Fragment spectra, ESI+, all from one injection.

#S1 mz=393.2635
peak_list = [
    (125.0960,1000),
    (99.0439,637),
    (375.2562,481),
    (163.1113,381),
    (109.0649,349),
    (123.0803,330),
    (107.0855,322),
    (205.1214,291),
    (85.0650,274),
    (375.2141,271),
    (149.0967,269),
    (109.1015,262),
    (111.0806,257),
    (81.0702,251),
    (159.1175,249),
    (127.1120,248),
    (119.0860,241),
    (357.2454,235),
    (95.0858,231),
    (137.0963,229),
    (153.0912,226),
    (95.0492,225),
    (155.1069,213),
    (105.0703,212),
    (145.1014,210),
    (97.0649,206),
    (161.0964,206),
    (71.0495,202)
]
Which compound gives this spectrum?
Composition C23H37O5+; not identified further. This ion alone may not settle the call. Estimated probability 0.92. RT 3.8 min.
Peaks:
71.0495 C4H7O+
81.0702 C6H9+
85.0650 C5H9O+
95.0492 C6H7O+
95.0858 C7H11+
97.0649 C6H9O+
99.0439 C5H7O2+
105.0703 C8H9+
107.0855 C8H11+
109.0649 C7H9O+
109.1015 C8H13+
111.0806 C7H11O+
119.0860 C9H11+
123.0803 C8H11O+
125.0960 C8H13O+
127.1120 C8H15O+
137.0963 C9H13O+
145.1014 C11H13+
149.0967 C10H13O+
153.0912 C9H13O2+
155.1069 C9H15O2+
159.1175 C12H15+
161.0964 C11H13O+
163.1113 C11H15O+
205.1214 C13H17O2+

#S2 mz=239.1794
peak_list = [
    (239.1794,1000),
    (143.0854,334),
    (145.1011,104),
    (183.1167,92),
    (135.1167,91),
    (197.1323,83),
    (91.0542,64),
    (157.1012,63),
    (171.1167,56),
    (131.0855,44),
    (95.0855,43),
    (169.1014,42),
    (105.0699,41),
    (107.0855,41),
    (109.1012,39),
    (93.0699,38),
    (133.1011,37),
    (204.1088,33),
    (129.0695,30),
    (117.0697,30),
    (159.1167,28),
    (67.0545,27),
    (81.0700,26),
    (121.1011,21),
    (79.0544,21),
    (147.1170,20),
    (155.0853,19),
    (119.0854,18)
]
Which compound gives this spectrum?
Composition C18H23+; not identified further. Estimated probability 0.98. RT 3.6 min.
Peaks:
67.0545 C5H7+
79.0544 C6H7+
81.0700 C6H9+
91.0542 C7H7+
93.0699 C7H9+
95.0855 C7H11+
105.0699 C8H9+
107.0855 C8H11+
109.1012 C8H13+
117.0697 C9H9+
119.0854 C9H11+
129.0695 C10H9+
131.0855 C10H11+
135.1167 C10H15+
143.0854 C11H11+ (loss of C7H12)
145.1011 C11H13+ (loss of C7H10)
147.1170 C11H15+ (loss of C7H8)
155.0853 C12H11+ (loss of C6H12)
157.1012 C12H13+ (loss of C6H10)
159.1167 C12H15+ (loss of C6H8)
169.1014 C13H13+ (loss of C5H10)
171.1167 C13H15+ (loss of C5H8)
183.1167 C14H15+ (loss of C4H8)
197.1323 C15H17+ (loss of C3H6)
239.1794 C18H23+ precursor

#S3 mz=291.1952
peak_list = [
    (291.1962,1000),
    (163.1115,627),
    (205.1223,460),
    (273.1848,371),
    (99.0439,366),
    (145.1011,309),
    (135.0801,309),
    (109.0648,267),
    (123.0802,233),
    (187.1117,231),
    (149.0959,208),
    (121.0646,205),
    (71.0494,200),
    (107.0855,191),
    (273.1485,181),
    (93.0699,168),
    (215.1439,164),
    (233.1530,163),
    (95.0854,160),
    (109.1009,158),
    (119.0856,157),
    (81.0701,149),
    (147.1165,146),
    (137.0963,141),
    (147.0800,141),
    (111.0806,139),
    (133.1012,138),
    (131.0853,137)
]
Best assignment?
Composition C18H27O3+; not identified further. Estimated probability 1.00. RT 3.7 min.
Peaks:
71.0494 C4H7O+
81.0701 C6H9+
93.0699 C7H9+
95.0854 C7H11+
99.0439 C5H7O2+
107.0855 C8H11+
109.0648 C7H9O+
109.1009 C8H13+
111.0806 C7H11O+
119.0856 C9H11+
121.0646 C8H9O+
123.0802 C8H11O+
131.0853 C10H11+
135.0801 C9H11O+
137.0963 C9H13O+
145.1011 C11H13+
147.0800 C10H11O+
147.1165 C11H15+
149.0959 C10H13O+
163.1115 C11H15O+
187.1117 C13H15O+
205.1223 C13H17O2+ (loss of C5H10O)
215.1439 C15H19O+ (loss of C3H8O2)
233.1530 C15H21O2+ (loss of C3H6O)
273.1848 C18H25O2+ (loss of H2O)
291.1962 C18H27O3+ precursor

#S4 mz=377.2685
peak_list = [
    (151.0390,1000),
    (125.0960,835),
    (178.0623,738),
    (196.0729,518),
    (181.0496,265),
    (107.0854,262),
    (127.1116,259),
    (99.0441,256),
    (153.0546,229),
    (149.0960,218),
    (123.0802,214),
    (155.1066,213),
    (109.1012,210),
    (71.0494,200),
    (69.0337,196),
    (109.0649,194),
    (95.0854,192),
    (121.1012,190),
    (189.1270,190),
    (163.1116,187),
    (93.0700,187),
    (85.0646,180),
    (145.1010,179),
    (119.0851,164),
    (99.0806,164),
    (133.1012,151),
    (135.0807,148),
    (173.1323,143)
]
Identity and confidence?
Composition C23H37O4+; not identified further. Estimated probability 1.00. RT 3.7 min.
Peaks:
69.0337 C4H5O+
71.0494 C4H7O+
85.0646 C5H9O+
93.0700 C7H9+
95.0854 C7H11+
99.0441 C5H7O2+
99.0806 C6H11O+
107.0854 C8H11+
109.0649 C7H9O+
109.1012 C8H13+
119.0851 C9H11+
123.0802 C8H11O+
125.0960 C8H13O+
127.1116 C8H15O+
135.0807 C9H11O+
145.1010 C11H13+
149.0960 C10H13O+
151.0390 C8H7O3+
153.0546 C8H9O3+
155.1066 C9H15O2+
163.1116 C11H15O+
173.1323 C13H17+
178.0623 C10H10O3+•
181.0496 C9H9O4+
189.1270 C13H17O+
196.0729 C10H12O4+•

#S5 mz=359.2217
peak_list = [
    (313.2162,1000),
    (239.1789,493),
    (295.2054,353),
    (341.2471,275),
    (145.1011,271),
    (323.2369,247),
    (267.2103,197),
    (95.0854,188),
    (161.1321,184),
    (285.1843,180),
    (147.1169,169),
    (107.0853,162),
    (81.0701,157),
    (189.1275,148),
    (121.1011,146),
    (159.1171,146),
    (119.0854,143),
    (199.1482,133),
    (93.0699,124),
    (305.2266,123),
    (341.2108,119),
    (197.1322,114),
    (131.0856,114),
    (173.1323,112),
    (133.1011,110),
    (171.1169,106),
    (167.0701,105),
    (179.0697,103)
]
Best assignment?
Composition C22H31O4+; not identified further. Estimated probability 0.99. RT 3.6 min.
Peaks:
81.0701 C6H9+
93.0699 C7H9+
95.0854 C7H11+
107.0853 C8H11+
119.0854 C9H11+
131.0856 C10H11+
145.1011 C11H13+
147.1169 C11H15+
159.1171 C12H15+
161.1321 C12H17+
167.0701 C9H11O3+
171.1169 C13H15+
173.1323 C13H17+
179.0697 C10H11O3+
189.1275 C13H17O+
197.1322 C15H17+
199.1482 C15H19+
239.1789 C18H23+
267.2103 C20H27+ (loss of C2H4O4)
285.1843 C19H25O2+ (loss of C3H6O2)
295.2054 C21H27O+ (loss of CH2O2 + H2O)
313.2162 C21H29O2+ (loss of CH2O2)
341.2108 C22H29O3+ (loss of H2O)

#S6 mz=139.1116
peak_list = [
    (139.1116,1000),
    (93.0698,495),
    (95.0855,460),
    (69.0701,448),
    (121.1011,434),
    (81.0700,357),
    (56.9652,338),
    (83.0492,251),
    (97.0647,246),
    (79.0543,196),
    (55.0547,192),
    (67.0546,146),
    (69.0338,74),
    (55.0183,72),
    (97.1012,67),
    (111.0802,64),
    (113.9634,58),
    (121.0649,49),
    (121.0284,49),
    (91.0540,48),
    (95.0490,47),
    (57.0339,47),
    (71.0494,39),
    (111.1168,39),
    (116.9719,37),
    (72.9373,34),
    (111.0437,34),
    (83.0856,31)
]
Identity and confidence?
Composition C9H15O+; not identified further. Estimated probability 1.00. RT 3.8 min.
Peaks:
55.0183 C3H3O+ (loss of C6H12)
55.0547 C4H7+ (loss of C5H8O)
57.0339 C3H5O+ (loss of C6H10)
67.0546 C5H7+ (loss of C4H8O)
69.0338 C4H5O+ (loss of C5H10)
69.0701 C5H9+ (loss of C4H6O)
71.0494 C4H7O+ (loss of C5H8)
79.0543 C6H7+ (loss of C3H8O)
81.0700 C6H9+ (loss of C3H6O)
83.0492 C5H7O+ (loss of C4H8)
83.0856 C6H11+ (loss of C3H4O)
91.0540 C7H7+ (loss of C2H8O)
93.0698 C7H9+ (loss of C2H6O)
95.0490 C6H7O+ (loss of C3H8)
95.0855 C7H11+ (loss of C2H4O)
97.0647 C6H9O+ (loss of C3H6)
97.1012 C7H13+ (loss of C2H2O)
111.0802 C7H11O+ (loss of C2H4)
111.1168 C8H15+ (loss of CO)
139.1116 C9H15O+ precursor

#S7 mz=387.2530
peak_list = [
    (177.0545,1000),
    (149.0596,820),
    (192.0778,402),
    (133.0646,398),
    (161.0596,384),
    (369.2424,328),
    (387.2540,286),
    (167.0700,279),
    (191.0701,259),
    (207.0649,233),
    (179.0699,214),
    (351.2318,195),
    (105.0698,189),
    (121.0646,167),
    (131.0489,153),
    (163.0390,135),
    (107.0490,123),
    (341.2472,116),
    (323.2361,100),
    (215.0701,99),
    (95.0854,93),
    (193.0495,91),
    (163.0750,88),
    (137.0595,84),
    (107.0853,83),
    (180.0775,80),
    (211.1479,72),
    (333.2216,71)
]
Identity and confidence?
Composition C24H35O4+; not identified further. Estimated probability 0.97. RT 3.7 min.
Peaks:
95.0854 C7H11+
105.0698 C8H9+
107.0490 C7H7O+
107.0853 C8H11+
121.0646 C8H9O+
131.0489 C9H7O+
133.0646 C9H9O+
137.0595 C8H9O2+
149.0596 C9H9O2+
161.0596 C10H9O2+
163.0390 C9H7O3+
163.0750 C10H11O2+
167.0700 C9H11O3+
177.0545 C10H9O3+
179.0699 C10H11O3+
191.0701 C11H11O3+
192.0778 C11H12O3+•
193.0495 C10H9O4+
207.0649 C11H11O4+
211.1479 C16H19+
215.0701 C13H11O3+
323.2361 C23H31O+ (loss of CH2O2 + H2O)
333.2216 C24H29O+ (loss of 3 H2O)
341.2472 C23H33O2+ (loss of CH2O2)
351.2318 C24H31O2+ (loss of 2 H2O)
369.2424 C24H33O3+ (loss of H2O)
387.2540 C24H35O4+ precursor

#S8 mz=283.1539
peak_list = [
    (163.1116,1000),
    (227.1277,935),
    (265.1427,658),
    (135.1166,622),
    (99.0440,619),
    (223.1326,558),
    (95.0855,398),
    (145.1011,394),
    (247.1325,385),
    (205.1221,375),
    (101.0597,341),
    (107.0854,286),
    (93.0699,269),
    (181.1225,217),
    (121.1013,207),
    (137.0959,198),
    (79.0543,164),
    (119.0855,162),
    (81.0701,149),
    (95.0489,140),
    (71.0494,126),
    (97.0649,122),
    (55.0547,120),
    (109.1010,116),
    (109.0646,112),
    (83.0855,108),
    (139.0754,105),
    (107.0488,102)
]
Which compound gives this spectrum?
Composition C15H23O5+; not identified further. Estimated probability 1.00. RT 3.6 min.
Peaks:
55.0547 C4H7+
71.0494 C4H7O+
79.0543 C6H7+
81.0701 C6H9+
83.0855 C6H11+
93.0699 C7H9+
95.0489 C6H7O+
95.0855 C7H11+
97.0649 C6H9O+
99.0440 C5H7O2+
101.0597 C5H9O2+
107.0488 C7H7O+
107.0854 C8H11+
109.0646 C7H9O+
109.1010 C8H13+
119.0855 C9H11+
135.1166 C10H15+
137.0959 C9H13O+
139.0754 C8H11O2+
145.1011 C11H13+
163.1116 C11H15O+
181.1225 C11H17O2+
205.1221 C13H17O2+ (loss of C2H6O3)
223.1326 C13H19O3+ (loss of C2H4O2)
227.1277 C12H19O4+ (loss of C3H4O)
247.1325 C15H19O3+ (loss of 2 H2O)
265.1427 C15H21O4+ (loss of H2O)

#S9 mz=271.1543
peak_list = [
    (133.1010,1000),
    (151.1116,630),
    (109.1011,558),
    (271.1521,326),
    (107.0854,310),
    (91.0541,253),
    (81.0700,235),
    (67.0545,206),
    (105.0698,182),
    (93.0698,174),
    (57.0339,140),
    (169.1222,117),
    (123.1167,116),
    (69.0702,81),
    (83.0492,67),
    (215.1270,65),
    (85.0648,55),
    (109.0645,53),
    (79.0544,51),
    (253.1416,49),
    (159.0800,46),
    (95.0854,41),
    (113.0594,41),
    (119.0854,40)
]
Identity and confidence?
Composition C14H23O5+; not identified further. Estimated probability 0.99. RT 3.8 min.
Peaks:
57.0339 C3H5O+
67.0545 C5H7+
69.0702 C5H9+
79.0544 C6H7+
81.0700 C6H9+
83.0492 C5H7O+
85.0648 C5H9O+
91.0541 C7H7+
93.0698 C7H9+
95.0854 C7H11+
105.0698 C8H9+
107.0854 C8H11+
109.0645 C7H9O+
109.1011 C8H13+
113.0594 C6H9O2+
119.0854 C9H11+
123.1167 C9H15+
151.1116 C10H15O+
159.0800 C11H11O+
169.1222 C10H17O2+
215.1270 C11H19O4+ (loss of C3H4O)
271.1521 C14H23O5+ precursor

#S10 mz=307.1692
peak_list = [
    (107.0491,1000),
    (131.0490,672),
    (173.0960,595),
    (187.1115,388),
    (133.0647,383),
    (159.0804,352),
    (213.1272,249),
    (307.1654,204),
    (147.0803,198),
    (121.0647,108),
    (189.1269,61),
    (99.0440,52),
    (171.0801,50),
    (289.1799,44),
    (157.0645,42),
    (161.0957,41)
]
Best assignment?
Composition C21H23O2+; not identified further. Estimated probability 0.98. RT 3.9 min.
Peaks:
99.0440 C5H7O2+
107.0491 C7H7O+
121.0647 C8H9O+
131.0490 C9H7O+
133.0647 C9H9O+
147.0803 C10H11O+
157.0645 C11H9O+
159.0804 C11H11O+
161.0957 C11H13O+
171.0801 C12H11O+
173.0960 C12H13O+
187.1115 C13H15O+
189.1269 C13H17O+
213.1272 C15H17O+ (loss of C6H6O)

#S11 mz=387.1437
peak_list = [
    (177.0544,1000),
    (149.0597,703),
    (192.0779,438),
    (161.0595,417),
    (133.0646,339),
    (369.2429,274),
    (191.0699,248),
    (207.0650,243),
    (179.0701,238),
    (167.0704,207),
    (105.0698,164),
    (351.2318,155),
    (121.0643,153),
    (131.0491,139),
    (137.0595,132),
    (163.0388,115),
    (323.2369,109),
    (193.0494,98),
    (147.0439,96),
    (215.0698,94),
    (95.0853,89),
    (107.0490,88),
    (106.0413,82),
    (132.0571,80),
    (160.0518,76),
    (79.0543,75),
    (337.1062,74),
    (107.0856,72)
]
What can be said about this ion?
Composition C21H23O7+; not identified further. Estimated probability 1.00. RT 3.7 min.
Peaks:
79.0543 C6H7+
95.0853 C7H11+
105.0698 C8H9+
107.0490 C7H7O+
107.0856 C8H11+
121.0643 C8H9O+
131.0491 C9H7O+
133.0646 C9H9O+
137.0595 C8H9O2+
147.0439 C9H7O2+
149.0597 C9H9O2+
161.0595 C10H9O2+
163.0388 C9H7O3+
167.0704 C9H11O3+
177.0544 C10H9O3+
179.0701 C10H11O3+
191.0699 C11H11O3+
192.0779 C11H12O3+•
193.0494 C10H9O4+
207.0650 C11H11O4+
215.0698 C13H11O3+
337.1062 C20H17O5+ (loss of CH6O2)
Candidates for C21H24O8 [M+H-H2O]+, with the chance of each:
COc1cc(C=CC=O)ccc1OC(CO)C(O)c1cc(OC)c(O)c(OC)c1 (16%)
Nitidanin, COc1cc(C2Oc3cc(C=CCO)cc(OC)c3OC2CO)cc(OC)c1O (14%)
something else (70%)

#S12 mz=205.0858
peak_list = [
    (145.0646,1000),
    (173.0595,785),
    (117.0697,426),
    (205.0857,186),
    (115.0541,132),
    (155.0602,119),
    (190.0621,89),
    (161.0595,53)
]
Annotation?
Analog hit: Sinapyl alcohol | COc1cc(C=CCO)cc(OC)c1O | [M+H-H2O]+ | delta +12.0000 | +C. That gives C12H13O3+. The formula is firmer than the structure. RT 3.8 min.
Peaks:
115.0541 C9H7+ (loss of C3H6O3)
117.0697 C9H9+ (loss of C3H4O3)
145.0646 C10H9O+ (loss of C2H4O2)
161.0595 C10H9O2+ (loss of C2H4O)
173.0595 C11H9O2+ (loss of CH4O)
205.0857 C12H13O3+ precursor

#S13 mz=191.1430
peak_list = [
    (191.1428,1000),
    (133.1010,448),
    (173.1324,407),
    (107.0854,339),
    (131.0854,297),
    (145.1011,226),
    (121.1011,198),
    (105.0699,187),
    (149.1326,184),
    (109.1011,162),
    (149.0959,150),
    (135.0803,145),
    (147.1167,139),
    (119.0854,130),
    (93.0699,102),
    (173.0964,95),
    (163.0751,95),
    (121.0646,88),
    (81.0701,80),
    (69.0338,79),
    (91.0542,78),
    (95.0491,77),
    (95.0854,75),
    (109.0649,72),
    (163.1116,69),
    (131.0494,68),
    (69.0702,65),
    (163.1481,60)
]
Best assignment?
Composition C13H19O+; not identified further. Estimated probability 1.00. RT 3.8 min.
Peaks:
69.0338 C4H5O+
69.0702 C5H9+
81.0701 C6H9+
91.0542 C7H7+
93.0699 C7H9+ (loss of C6H10O)
95.0491 C6H7O+ (loss of C7H12)
95.0854 C7H11+ (loss of C6H8O)
105.0699 C8H9+ (loss of C5H10O)
107.0854 C8H11+ (loss of C5H8O)
109.0649 C7H9O+ (loss of C6H10)
109.1011 C8H13+ (loss of C5H6O)
119.0854 C9H11+ (loss of C4H8O)
121.0646 C8H9O+ (loss of C5H10)
131.0854 C10H11+ (loss of C3H8O)
135.0803 C9H11O+ (loss of C4H8)
145.1011 C11H13+ (loss of C2H6O)
147.1167 C11H15+ (loss of C2H4O)
149.0959 C10H13O+ (loss of C3H6)
149.1326 C11H17+ (loss of C2H2O)
163.1116 C11H15O+ (loss of C2H4)
163.1481 C12H19+ (loss of CO)
173.1324 C13H17+ (loss of H2O)
191.1428 C13H19O+ precursor

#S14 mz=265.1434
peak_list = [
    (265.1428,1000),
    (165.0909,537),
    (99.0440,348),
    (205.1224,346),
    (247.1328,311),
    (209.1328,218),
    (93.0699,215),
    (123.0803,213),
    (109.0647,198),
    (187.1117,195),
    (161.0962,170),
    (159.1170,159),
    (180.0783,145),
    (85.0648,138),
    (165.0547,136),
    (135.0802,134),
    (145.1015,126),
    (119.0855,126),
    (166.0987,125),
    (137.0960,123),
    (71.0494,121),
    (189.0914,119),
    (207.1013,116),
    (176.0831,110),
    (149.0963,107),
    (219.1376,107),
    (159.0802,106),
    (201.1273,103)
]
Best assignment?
Composition C15H21O4+; not identified further. Estimated probability 1.00. RT 3.7 min.
Peaks:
71.0494 C4H7O+
85.0648 C5H9O+
93.0699 C7H9+
99.0440 C5H7O2+
109.0647 C7H9O+
119.0855 C9H11+
123.0803 C8H11O+
135.0802 C9H11O+
137.0960 C9H13O+
145.1015 C11H13+
149.0963 C10H13O+
159.0802 C11H11O+
159.1170 C12H15+
161.0962 C11H13O+
165.0547 C9H9O3+
165.0909 C10H13O2+
166.0987 C10H14O2+•
176.0831 C11H12O2+•
180.0783 C10H12O3+•
187.1117 C13H15O+ (loss of C2H6O3)
189.0914 C12H13O2+ (loss of C3H8O2)
201.1273 C14H17O+ (loss of CH2O2 + H2O)
205.1224 C13H17O2+ (loss of C2H4O2)
207.1013 C12H15O3+ (loss of C3H6O)
219.1376 C14H19O2+ (loss of CH2O2)
247.1328 C15H19O3+ (loss of H2O)
265.1428 C15H21O4+ precursor

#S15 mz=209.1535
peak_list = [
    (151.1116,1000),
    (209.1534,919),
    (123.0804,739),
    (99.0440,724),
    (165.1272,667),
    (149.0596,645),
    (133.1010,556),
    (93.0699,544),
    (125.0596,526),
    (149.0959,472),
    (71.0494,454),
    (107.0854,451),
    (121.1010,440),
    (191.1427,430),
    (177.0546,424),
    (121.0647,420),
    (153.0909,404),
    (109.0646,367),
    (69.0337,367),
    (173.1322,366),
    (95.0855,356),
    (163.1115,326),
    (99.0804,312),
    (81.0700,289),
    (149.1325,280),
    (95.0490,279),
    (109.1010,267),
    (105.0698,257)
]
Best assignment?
Composition C13H21O2+; not identified further. Estimated probability 1.00. RT 3.6 min.
Peaks:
69.0337 C4H5O+
71.0494 C4H7O+
81.0700 C6H9+
93.0699 C7H9+
95.0490 C6H7O+
95.0855 C7H11+
99.0440 C5H7O2+
99.0804 C6H11O+
105.0698 C8H9+
107.0854 C8H11+
109.0646 C7H9O+
109.1010 C8H13+
121.0647 C8H9O+ (loss of C5H12O)
123.0804 C8H11O+ (loss of C5H10O)
125.0596 C7H9O2+ (loss of C6H12)
149.0959 C10H13O+ (loss of C3H8O)
149.1325 C11H17+ (loss of C2H4O2)
151.1116 C10H15O+ (loss of C3H6O)
153.0909 C9H13O2+ (loss of C4H8)
163.1115 C11H15O+ (loss of C2H6O)
165.1272 C11H17O+ (loss of C2H4O)
173.1322 C13H17+ (loss of 2 H2O)
191.1427 C13H19O+ (loss of H2O)
209.1534 C13H21O2+ precursor

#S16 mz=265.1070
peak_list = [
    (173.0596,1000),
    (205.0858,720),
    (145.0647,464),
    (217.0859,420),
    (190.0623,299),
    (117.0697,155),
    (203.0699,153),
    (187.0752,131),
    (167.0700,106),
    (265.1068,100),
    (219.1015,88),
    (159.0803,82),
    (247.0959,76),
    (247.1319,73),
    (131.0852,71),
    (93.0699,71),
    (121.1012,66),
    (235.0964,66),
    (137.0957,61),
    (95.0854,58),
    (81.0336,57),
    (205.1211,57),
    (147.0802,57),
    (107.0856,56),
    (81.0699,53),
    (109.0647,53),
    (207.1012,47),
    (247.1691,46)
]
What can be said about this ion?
Composition C14H17O5+; not identified further. Estimated probability 1.00. RT 3.9 min.
Peaks:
81.0336 C5H5O+
81.0699 C6H9+
93.0699 C7H9+
95.0854 C7H11+
107.0856 C8H11+
109.0647 C7H9O+
117.0697 C9H9+
131.0852 C10H11+
137.0957 C9H13O+
145.0647 C10H9O+
147.0802 C10H11O+
159.0803 C11H11O+
167.0700 C9H11O3+ (loss of C5H6O2)
173.0596 C11H9O2+ (loss of C3H8O3)
187.0752 C12H11O2+ (loss of C2H6O3)
190.0623 C11H10O3+•
203.0699 C12H11O3+ (loss of C2H6O2)
205.0858 C12H13O3+ (loss of C2H4O2)
207.1012 C12H15O3+ (loss of C2H2O2)
217.0859 C13H13O3+ (loss of CH4O2)
219.1015 C13H15O3+ (loss of CH2O2)
235.0964 C13H15O4+ (loss of CH2O)
247.0959 C14H15O4+ (loss of H2O)
265.1068 C14H17O5+ precursor

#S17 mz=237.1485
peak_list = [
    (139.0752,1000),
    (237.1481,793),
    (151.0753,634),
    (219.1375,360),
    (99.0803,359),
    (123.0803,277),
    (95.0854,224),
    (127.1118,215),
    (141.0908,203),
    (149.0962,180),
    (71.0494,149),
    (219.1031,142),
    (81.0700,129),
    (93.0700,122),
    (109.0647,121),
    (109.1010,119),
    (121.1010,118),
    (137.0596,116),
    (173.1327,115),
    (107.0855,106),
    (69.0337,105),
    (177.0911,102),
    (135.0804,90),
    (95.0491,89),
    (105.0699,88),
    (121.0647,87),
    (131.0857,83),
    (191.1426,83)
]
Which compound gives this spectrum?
Composition C14H21O3+; not identified further. Estimated probability 1.00. RT 3.7 min.
Peaks:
69.0337 C4H5O+
71.0494 C4H7O+
81.0700 C6H9+
93.0700 C7H9+
95.0491 C6H7O+
95.0854 C7H11+
99.0803 C6H11O+
105.0699 C8H9+
107.0855 C8H11+
109.0647 C7H9O+
109.1010 C8H13+
121.0647 C8H9O+
123.0803 C8H11O+
127.1118 C8H15O+
131.0857 C10H11+
135.0804 C9H11O+
137.0596 C8H9O2+
139.0752 C8H11O2+ (loss of C6H10O)
141.0908 C8H13O2+ (loss of C6H8O)
149.0962 C10H13O+ (loss of C4H8O2)
151.0753 C9H11O2+ (loss of C5H10O)
173.1327 C13H17+ (loss of CH2O2 + H2O)
177.0911 C11H13O2+ (loss of C3H8O)
191.1426 C13H19O+ (loss of CH2O2)
219.1375 C14H19O2+ (loss of H2O)
237.1481 C14H21O3+ precursor

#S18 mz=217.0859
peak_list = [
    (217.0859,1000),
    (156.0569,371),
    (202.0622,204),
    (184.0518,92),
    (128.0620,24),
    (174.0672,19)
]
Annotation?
Composition C13H13O3+; not identified further. Estimated probability 1.00. RT 3.9 min.
Peaks:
156.0569 C11H8O+•
184.0518 C12H8O2+•
202.0622 C12H10O3+•
217.0859 C13H13O3+ precursor

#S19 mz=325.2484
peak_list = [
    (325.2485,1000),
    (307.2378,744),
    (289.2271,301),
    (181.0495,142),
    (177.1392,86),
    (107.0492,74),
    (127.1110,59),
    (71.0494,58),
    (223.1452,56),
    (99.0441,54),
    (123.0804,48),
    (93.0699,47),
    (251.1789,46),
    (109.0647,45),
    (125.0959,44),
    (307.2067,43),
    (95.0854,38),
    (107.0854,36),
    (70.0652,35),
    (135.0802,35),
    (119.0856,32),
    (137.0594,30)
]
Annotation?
Likely formula C18H32N2O3 ([M+H]+, ion C18H33N2O3+). Estimated probability 0.74. RT 3.8 min.
Peaks:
70.0652 C4H8N+
71.0494 C4H7O+
93.0699 C7H9+
95.0854 C7H11+
99.0441 C5H7O2+
107.0492 C7H7O+
107.0854 C8H11+
109.0647 C7H9O+
119.0856 C9H11+
123.0804 C8H11O+
125.0959 C8H13O+
127.1110 C8H15O+
135.0802 C9H11O+
137.0594 C8H9O2+
177.1392 C11H17N2+
289.2271 C18H29N2O+ (loss of 2 H2O)
307.2378 C18H31N2O2+ (loss of H2O)
325.2485 C18H33N2O3+ precursor

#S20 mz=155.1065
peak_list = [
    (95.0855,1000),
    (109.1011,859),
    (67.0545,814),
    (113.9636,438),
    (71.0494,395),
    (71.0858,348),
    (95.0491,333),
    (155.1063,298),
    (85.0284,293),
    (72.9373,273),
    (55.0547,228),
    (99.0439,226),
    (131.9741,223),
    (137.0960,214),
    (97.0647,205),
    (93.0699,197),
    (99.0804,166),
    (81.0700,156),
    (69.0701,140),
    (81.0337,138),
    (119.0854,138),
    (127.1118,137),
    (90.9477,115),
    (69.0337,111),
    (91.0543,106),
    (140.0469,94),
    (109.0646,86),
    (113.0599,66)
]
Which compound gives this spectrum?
Composition C9H15O2+; not identified further. Estimated probability 1.00. RT 3.7 min.
Peaks:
55.0547 C4H7+
67.0545 C5H7+ (loss of C4H8O2)
69.0337 C4H5O+ (loss of C5H10O)
69.0701 C5H9+ (loss of C4H6O2)
71.0494 C4H7O+ (loss of C5H8O)
71.0858 C5H11+ (loss of C4H4O2)
81.0337 C5H5O+ (loss of C4H10O)
81.0700 C6H9+ (loss of C3H6O2)
85.0284 C4H5O2+ (loss of C5H10)
91.0543 C7H7+ (loss of C2H8O2)
93.0699 C7H9+ (loss of C2H6O2)
95.0491 C6H7O+ (loss of C3H8O)
95.0855 C7H11+ (loss of C2H4O2)
97.0647 C6H9O+ (loss of C3H6O)
99.0439 C5H7O2+ (loss of C4H8)
99.0804 C6H11O+ (loss of C3H4O)
109.0646 C7H9O+ (loss of C2H6O)
109.1011 C8H13+ (loss of CH2O2)
113.0599 C6H9O2+ (loss of C3H6)
119.0854 C9H11+ (loss of 2 H2O)
127.1118 C8H15O+ (loss of CO)
137.0960 C9H13O+ (loss of H2O)
155.1063 C9H15O2+ precursor

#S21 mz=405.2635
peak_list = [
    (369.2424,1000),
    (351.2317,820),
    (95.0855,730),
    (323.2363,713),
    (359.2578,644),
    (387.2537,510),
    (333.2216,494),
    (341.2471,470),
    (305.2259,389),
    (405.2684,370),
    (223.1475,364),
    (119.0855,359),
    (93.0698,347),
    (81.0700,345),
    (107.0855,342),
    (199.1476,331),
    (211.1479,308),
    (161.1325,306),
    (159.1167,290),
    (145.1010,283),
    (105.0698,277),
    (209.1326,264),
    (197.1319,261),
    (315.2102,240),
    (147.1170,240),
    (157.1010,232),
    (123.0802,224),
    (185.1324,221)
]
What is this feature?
Composition C24H37O5+; not identified further. Class: Steroids and steroid derivatives. Estimated probability 1.00. RT 3.6 min.
Peaks:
81.0700 C6H9+
93.0698 C7H9+
95.0855 C7H11+
105.0698 C8H9+
107.0855 C8H11+
119.0855 C9H11+
123.0802 C8H11O+
145.1010 C11H13+
147.1170 C11H15+
157.1010 C12H13+
159.1167 C12H15+
161.1325 C12H17+
185.1324 C14H17+
197.1319 C15H17+
199.1476 C15H19+
209.1326 C16H17+
211.1479 C16H19+
305.2259 C23H29+
315.2102 C24H27+ (loss of H10O5)
323.2363 C23H31O+ (loss of CH6O4)
333.2216 C24H29O+ (loss of H8O4)
341.2471 C23H33O2+ (loss of CH2O2 + H2O)
351.2317 C24H31O2+ (loss of 3 H2O)
359.2578 C23H35O3+ (loss of CH2O2)
369.2424 C24H33O3+ (loss of 2 H2O)
387.2537 C24H35O4+ (loss of H2O)

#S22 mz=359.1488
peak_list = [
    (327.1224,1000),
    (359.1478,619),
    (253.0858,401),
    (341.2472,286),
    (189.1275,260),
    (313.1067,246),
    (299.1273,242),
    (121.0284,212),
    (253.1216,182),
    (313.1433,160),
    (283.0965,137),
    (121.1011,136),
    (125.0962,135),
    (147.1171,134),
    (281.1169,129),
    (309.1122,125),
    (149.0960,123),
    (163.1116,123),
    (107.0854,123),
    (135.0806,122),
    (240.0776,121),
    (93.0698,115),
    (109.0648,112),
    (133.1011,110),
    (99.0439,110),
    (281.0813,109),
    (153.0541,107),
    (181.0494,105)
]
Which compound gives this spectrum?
Composition C20H23O6+; not identified further. Estimated probability 1.00. RT 3.8 min.
Peaks:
93.0698 C7H9+
99.0439 C5H7O2+
107.0854 C8H11+
109.0648 C7H9O+
121.0284 C7H5O2+
125.0962 C8H13O+
135.0806 C9H11O+
147.1171 C11H15+
149.0960 C10H13O+
153.0541 C8H9O3+
163.1116 C11H15O+
181.0494 C9H9O4+
189.1275 C13H17O+
240.0776 C15H12O3+•
253.0858 C16H13O3+
253.1216 C17H17O2+
281.0813 C17H13O4+ (loss of C3H10O2)
281.1169 C18H17O3+ (loss of C2H6O3)
283.0965 C17H15O4+ (loss of C3H8O2)
299.1273 C18H19O4+ (loss of C2H4O2)
309.1122 C19H17O4+ (loss of CH6O2)
313.1067 C18H17O5+ (loss of C2H6O)
313.1433 C19H21O4+ (loss of CH2O2)
327.1224 C19H19O5+ (loss of CH4O)
359.1478 C20H23O6+ precursor

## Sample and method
Source given for the study: environmental samples
Mass spectrometer: Q Exactive
Sample metadata: method: C18 reversed-phase, positive mode, Q Exactive DDA
Data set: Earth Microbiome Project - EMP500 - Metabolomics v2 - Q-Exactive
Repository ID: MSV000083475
